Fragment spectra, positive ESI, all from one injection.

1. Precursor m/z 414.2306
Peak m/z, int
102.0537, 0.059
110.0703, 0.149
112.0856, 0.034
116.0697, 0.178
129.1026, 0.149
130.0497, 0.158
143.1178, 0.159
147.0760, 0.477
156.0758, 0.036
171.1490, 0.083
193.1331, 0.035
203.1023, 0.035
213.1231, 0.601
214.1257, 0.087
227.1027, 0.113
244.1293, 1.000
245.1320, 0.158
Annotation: Likely formula C18H31N5O6 ([M+H]+, ion C18H32N5O6+). Likely class: Polypeptides. RT = 2.4 min.
Peak formulas, by exact mass: 102.0537 = C4H8NO2+; 110.0703 = C5H8N3+; 116.0697 = C5H10NO2+; 129.1026 = C6H13N2O+; 130.0497 = C5H8NO3+; 143.1178 = C7H15N2O+; 147.0760 = C5H11N2O3+; 171.1490 = C9H19N2O+; 213.1231 = C10H17N2O3+
Possible structures for C18H31N5O6 [M+H]+ (probability): CCC(C)C(NC(=O)CN)C(=O)N1CCCC1C(=O)NC(CCC(N)=O)C(=O)O (in silico) 0.11; CC(C)CC(NC(=O)CN)C(=O)N1CCCC1C(=O)NC(CCC(N)=O)C(=O)O (in silico) 0.10; not listed 0.79

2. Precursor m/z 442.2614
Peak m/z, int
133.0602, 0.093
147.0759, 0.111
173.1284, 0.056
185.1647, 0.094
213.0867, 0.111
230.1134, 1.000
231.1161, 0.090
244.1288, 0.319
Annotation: Likely formula C20H35N5O6 ([M+H]+, ion C20H36N5O6+). RT = 1.8 min.
Peak formulas, by exact mass: 133.0602 = C4H9N2O3+; 147.0759 = C5H11N2O3+; 173.1284 = C8H17N2O2+; 185.1647 = C10H21N2O+; 213.0867 = C9H13N2O4+; 230.1134 = C9H16N3O4+; 244.1288 = C10H18N3O4+
Possible structures for C20H35N5O6 [M+H]+ (probability): CCC(C)C(N)C(=O)NC(C(=O)N1CCCC1C(=O)NC(CC(N)=O)C(=O)O)C(C)C (in silico) 0.08; CC(C)CC(N)C(=O)NC(C(=O)N1CCCC1C(=O)NC(CC(N)=O)C(=O)O)C(C)C (in silico) 0.04; not listed 0.88

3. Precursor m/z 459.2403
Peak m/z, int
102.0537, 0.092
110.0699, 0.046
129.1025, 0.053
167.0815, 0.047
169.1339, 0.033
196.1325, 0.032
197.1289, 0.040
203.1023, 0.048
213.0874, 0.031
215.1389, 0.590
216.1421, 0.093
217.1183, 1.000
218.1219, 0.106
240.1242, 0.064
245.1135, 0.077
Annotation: Composition C20H35N4O8+; not identified further. RT = 3.1 min.
Peak formulas, by exact mass: 102.0537 = C4H8NO2+; 110.0699 = C5H8N3+; 129.1025 = C6H13N2O+; 167.0815 = C8H11N2O2+; 203.1023 = C8H15N2O4+; 215.1389 = C10H19N2O3+; 217.1183 = C9H17N2O4+

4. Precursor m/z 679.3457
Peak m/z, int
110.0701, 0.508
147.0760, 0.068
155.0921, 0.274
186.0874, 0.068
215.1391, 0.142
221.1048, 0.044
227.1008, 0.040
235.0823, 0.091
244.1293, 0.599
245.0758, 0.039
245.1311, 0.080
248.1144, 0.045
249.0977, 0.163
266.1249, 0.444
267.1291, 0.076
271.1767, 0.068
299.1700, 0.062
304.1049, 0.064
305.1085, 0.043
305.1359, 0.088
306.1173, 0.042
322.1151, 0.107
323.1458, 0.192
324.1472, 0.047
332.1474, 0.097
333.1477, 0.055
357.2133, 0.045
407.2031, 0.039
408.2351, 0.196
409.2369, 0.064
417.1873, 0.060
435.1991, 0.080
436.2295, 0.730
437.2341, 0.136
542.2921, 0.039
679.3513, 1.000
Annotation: Likely formula C29H46N10O9 ([M+H]+, ion C29H47N10O9+). RT = 2.4 min.
Peak formulas, by exact mass: 110.0701 = C5H8N3+; 147.0760 = C5H11N2O3+; 155.0921 = C6H11N4O+; 186.0874 = C7H12N3O3+; 215.1391 = C10H19N2O3+; 221.1048 = C15H13N2+; 679.3513 = precursor
Possible structures for C29H46N10O9 [M+H]+ (probability): CC(C)CC(NC(=O)CNC(=O)C(CCC(N)=O)NC(=O)C(N)Cc1cnc[nH]1)C(=O)N1CCCC1C(=O)NC(CCC(N)=O)C(=O)O 0.46; CCC(C)C(NC(=O)CNC(=O)C(CCC(N)=O)NC(=O)C(N)Cc1cnc[nH]1)C(=O)N1CCCC1C(=O)NC(CCC(N)=O)C(=O)O (in silico) 0.05; not listed 0.49

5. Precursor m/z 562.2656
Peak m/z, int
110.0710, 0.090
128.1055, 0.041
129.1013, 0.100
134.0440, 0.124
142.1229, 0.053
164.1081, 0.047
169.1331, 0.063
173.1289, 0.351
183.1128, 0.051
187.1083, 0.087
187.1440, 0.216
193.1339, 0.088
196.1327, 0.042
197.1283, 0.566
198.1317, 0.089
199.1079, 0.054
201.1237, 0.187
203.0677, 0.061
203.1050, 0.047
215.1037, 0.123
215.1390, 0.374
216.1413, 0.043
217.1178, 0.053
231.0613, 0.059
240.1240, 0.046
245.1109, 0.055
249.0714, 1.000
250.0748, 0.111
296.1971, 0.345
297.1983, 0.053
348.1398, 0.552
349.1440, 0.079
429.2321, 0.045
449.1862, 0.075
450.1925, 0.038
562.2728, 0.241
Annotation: Likely formula C23H39N5O11 ([M+H]+, ion C23H40N5O11+). RT = 3.1 min.
Peak formulas, by exact mass: 110.0710 = C5H8N3+; 128.1055 = C7H14NO+; 129.1013 = C6H13N2O+; 142.1229 = C8H16NO+; 169.1331 = C9H17N2O+; 173.1289 = C8H17N2O2+; 183.1128 = C9H15N2O2+; 187.1083 = C8H15N2O3+; 187.1440 = C9H19N2O2+; 193.1339 = C11H17N2O+; 196.1327 = C11H18NO2+; 197.1283 = C10H17N2O2+; 199.1079 = C9H15N2O3+; 201.1237 = C9H17N2O3+; 203.1050 = C13H15O2+; 215.1390 = C10H19N2O3+; 217.1178 = C9H17N2O4+; 245.1109 = C10H17N2O5+; 348.1398 = C13H22N3O8+; 562.2728 = precursor

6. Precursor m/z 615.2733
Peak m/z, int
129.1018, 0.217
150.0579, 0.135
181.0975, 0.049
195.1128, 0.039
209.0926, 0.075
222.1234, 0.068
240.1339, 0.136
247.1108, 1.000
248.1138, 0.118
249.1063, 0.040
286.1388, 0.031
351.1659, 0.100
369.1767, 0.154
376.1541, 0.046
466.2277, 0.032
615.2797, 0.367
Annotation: Likely formula C26H42N6O9S ([M+H]+, ion C26H43N6O9S+). RT = 2.6 min.
Peak formulas, by exact mass: 129.1018 = C6H13N2O+; 150.0579 = C5H12NO2S+; 615.2797 = precursor
Possible structures for C26H42N6O9S [M+H]+ (probability): CSCCC(NC(=O)C1CCCN1C(=O)C(CCC(=O)O)NC(=O)C(CCCCN)NC(=O)C1CCC(=O)N1)C(=O)O (in silico) 0.23; not listed 0.77

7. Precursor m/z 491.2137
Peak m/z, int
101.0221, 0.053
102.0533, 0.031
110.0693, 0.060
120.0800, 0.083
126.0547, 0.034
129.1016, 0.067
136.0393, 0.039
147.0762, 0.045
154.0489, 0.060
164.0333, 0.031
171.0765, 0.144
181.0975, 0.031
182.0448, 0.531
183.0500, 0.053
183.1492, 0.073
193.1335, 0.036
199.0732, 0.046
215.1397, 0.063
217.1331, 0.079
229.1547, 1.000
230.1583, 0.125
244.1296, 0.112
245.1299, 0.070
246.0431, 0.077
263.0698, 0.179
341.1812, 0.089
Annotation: Likely formula C20H34N4O8S ([M+H]+, ion C20H35N4O8S+). RT = 2.8 min.
Peak formulas, by exact mass: 101.0221 = C4H5O3+; 110.0693 = C5H8N3+; 129.1016 = C6H13N2O+; 147.0762 = C5H11N2O3+; 154.0489 = C7H8NO3+; 171.0765 = C7H11N2O3+; 182.0448 = C8H8NO4+; 183.1492 = C10H19N2O+; 246.0431 = C9H12NO5S+

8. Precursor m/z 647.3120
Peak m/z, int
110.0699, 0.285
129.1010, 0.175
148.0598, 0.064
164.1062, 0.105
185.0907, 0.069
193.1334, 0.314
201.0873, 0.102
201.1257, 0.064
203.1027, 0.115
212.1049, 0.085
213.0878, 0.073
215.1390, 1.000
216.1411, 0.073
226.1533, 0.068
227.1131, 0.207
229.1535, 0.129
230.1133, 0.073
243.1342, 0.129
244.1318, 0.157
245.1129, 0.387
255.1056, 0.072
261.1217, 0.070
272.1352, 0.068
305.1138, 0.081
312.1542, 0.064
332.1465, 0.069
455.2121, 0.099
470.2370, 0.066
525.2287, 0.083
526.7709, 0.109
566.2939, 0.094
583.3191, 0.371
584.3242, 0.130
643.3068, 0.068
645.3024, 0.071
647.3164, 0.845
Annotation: Unknown. RT = 2.4 min

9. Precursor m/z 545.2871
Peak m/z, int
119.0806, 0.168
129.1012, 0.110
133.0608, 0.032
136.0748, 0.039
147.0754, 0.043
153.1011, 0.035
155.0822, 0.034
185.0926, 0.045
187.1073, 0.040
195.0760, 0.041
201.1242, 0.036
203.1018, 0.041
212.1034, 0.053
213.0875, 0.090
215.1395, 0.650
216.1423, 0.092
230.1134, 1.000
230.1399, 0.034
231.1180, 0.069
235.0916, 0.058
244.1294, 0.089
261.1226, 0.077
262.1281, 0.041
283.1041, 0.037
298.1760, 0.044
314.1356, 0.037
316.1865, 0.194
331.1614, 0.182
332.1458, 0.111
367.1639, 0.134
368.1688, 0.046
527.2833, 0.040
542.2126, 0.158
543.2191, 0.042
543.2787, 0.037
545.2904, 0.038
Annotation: Likely formula C23H40N6O9 ([M+H]+, ion C23H41N6O9+). RT = 2.0 min.
Peak formulas, by exact mass: 119.0806 = C4H11N2O2+; 129.1012 = C6H13N2O+; 147.0754 = C5H11N2O3+; 185.0926 = C8H13N2O3+; 187.1073 = C8H15N2O3+; 195.0760 = C9H11N2O3+; 261.1226 = C14H17N2O3+; 331.1614 = C13H23N4O6+; 332.1458 = C13H22N3O7+; 367.1639 = C21H23N2O4+; 545.2904 = precursor

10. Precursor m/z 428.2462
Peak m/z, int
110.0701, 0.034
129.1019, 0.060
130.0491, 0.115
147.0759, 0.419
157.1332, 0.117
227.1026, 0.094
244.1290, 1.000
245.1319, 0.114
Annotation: Likely formula C19H33N5O6 ([M+H]+, ion C19H34N5O6+). RT = 2.1 min.
Peak formulas, by exact mass: 129.1019 = C6H13N2O+; 130.0491 = C5H8NO3+; 147.0759 = C5H11N2O3+; 157.1332 = C8H17N2O+; 244.1290 = C10H18N3O4+
Possible structures for C19H33N5O6 [M+H]+ (probability): CCC(C)C(NC(=O)C(C)N)C(=O)N1CCCC1C(=O)NC(CCC(N)=O)C(=O)O (in silico) 0.13; CC(C)CC(NC(=O)C(C)N)C(=O)N1CCCC1C(=O)NC(CCC(N)=O)C(=O)O (in silico) 0.08; not listed 0.79

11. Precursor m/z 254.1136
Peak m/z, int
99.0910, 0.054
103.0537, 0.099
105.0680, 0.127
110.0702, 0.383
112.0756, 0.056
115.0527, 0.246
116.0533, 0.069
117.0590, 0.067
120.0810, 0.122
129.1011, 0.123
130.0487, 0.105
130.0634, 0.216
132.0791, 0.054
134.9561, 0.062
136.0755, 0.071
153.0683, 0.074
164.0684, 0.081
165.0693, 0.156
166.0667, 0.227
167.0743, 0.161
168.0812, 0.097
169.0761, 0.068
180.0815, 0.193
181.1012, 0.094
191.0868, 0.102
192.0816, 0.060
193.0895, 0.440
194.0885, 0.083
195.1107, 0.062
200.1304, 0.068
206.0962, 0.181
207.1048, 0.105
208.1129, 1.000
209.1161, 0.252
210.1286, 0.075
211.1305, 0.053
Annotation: Likely formula C16H15NO2 ([M+H]+, ion C16H16NO2+). RT = 3.0 min.
Peak formulas, by exact mass: 103.0537 = C8H7+; 105.0680 = C8H9+; 115.0527 = C9H7+; 130.0634 = C9H8N+; 132.0791 = C9H10N+; 136.0755 = C8H10NO+; 153.0683 = C12H9+; 164.0684 = C9H10NO2+ (C7H6 lost); 165.0693 = C13H9+ (C3H7NO2 lost); 168.0812 = C12H10N+ (C4H6O2 lost); 180.0815 = C13H10N+ (C3H6O2 lost); 181.1012 = C14H13+ (C2H3NO2 lost); 192.0816 = C14H10N+ (C2H6O2 lost); 206.0962 = C15H12N+ (CH4O2 lost); 208.1129 = C15H14N+ (CH2O2 lost); 210.1286 = C15H16N+ (CO2 lost)

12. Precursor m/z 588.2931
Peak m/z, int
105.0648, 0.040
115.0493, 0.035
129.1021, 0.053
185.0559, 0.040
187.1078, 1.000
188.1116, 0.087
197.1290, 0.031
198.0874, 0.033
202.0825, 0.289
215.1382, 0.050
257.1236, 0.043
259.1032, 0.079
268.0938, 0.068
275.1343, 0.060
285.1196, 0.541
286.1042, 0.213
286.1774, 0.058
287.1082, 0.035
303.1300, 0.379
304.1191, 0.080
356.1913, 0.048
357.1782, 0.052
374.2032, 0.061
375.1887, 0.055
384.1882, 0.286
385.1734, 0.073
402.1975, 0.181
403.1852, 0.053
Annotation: Likely formula C24H41N7O10 ([M+H]+, ion C24H42N7O10+). Likely class: Carboxylic acids and derivatives. RT = 1.9 min.
Peak formulas, by exact mass: 129.1021 = C6H13N2O+; 187.1078 = C8H15N2O3+; 215.1382 = C10H19N2O3+; 357.1782 = C15H25N4O6+; 403.1852 = C21H27N2O6+

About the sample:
Organism: Photorhabdus or Xenorhabdus
Acquired on: impact
Preparation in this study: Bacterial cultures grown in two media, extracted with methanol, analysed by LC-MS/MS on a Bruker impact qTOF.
Extract: methanol
Material: bacterial culture extract
Method: Bruker impact qTOF LC-MS/MS
Study: PhotoXeno Thai screen
